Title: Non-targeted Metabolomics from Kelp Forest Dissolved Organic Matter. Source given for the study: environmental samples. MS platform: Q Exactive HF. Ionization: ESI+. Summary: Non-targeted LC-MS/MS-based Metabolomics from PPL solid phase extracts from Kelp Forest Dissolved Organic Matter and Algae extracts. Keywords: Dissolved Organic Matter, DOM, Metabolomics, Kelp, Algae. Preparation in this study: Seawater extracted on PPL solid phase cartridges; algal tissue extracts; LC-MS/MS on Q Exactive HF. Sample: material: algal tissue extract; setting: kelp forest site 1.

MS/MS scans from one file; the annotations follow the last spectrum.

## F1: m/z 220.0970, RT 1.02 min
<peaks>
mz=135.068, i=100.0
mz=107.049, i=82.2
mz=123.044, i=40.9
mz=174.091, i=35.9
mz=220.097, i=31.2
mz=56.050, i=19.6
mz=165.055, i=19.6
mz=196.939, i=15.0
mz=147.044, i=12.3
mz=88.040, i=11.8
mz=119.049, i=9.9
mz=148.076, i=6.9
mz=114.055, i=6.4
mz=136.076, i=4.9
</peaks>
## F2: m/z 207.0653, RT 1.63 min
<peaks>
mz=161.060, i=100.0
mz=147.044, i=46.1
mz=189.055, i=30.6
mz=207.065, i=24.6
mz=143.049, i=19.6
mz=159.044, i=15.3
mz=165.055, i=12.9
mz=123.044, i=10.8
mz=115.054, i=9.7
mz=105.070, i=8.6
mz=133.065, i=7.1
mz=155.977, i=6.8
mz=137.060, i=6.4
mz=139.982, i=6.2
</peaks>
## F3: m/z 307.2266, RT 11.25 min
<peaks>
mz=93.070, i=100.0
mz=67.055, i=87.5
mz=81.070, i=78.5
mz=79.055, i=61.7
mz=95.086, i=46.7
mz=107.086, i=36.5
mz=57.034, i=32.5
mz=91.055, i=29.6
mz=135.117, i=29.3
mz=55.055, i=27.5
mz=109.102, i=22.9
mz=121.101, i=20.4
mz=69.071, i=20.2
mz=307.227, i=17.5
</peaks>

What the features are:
F1 (220.0970): The ion is C12H14NO3+. (p = 1.00).
Peaks:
- 56.050 C3H6N+
- 88.040 C3H6NO2+
- 107.049 C7H7O+
- 114.055 C5H8NO2+
- 119.049 C8H7O+
- 123.044 C7H7O2+ loss of C5H7NO
- 135.068 C8H9NO+•
- 136.076 C8H10NO+ loss of C4H4O2
- 147.044 C9H7O2+ loss of C3H7NO
- 148.076 C9H10NO+ loss of C3H4O2
- 165.055 C9H9O3+ loss of C3H5N
- 174.091 C11H12NO+ loss of CH2O2
- 220.097 C12H14NO3+ (precursor)
F2 (207.0653): The ion is C11H11O4+. (p = 1.00).
Peaks:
- 105.070 C8H9+
- 115.054 C9H7+ loss of C2H4O4
- 123.044 C7H7O2+ loss of C4H4O2
- 133.065 C9H9O+ loss of C2H2O3
- 137.060 C8H9O2+ loss of C3H2O2
- 143.049 C10H7O+ loss of CH2O2 + H2O
- 147.044 C9H7O2+ loss of C2H4O2
- 159.044 C10H7O2+ loss of CH4O2
- 161.060 C10H9O2+ loss of CH2O2
- 165.055 C9H9O3+ loss of C2H2O
- 189.055 C11H9O3+ loss of H2O
- 207.065 C11H11O4+ (precursor)
F3 (307.2266): The ion is C19H31O3+.
Peaks:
- 55.055 C4H7+
- 57.034 C3H5O+
- 67.055 C5H7+
- 69.071 C5H9+
- 79.055 C6H7+
- 81.070 C6H9+
- 91.055 C7H7+
- 93.070 C7H9+
- 95.086 C7H11+
- 107.086 C8H11+
- 109.102 C8H13+
- 121.101 C9H13+
- 135.117 C10H15+
- 307.227 C19H31O3+ (precursor)
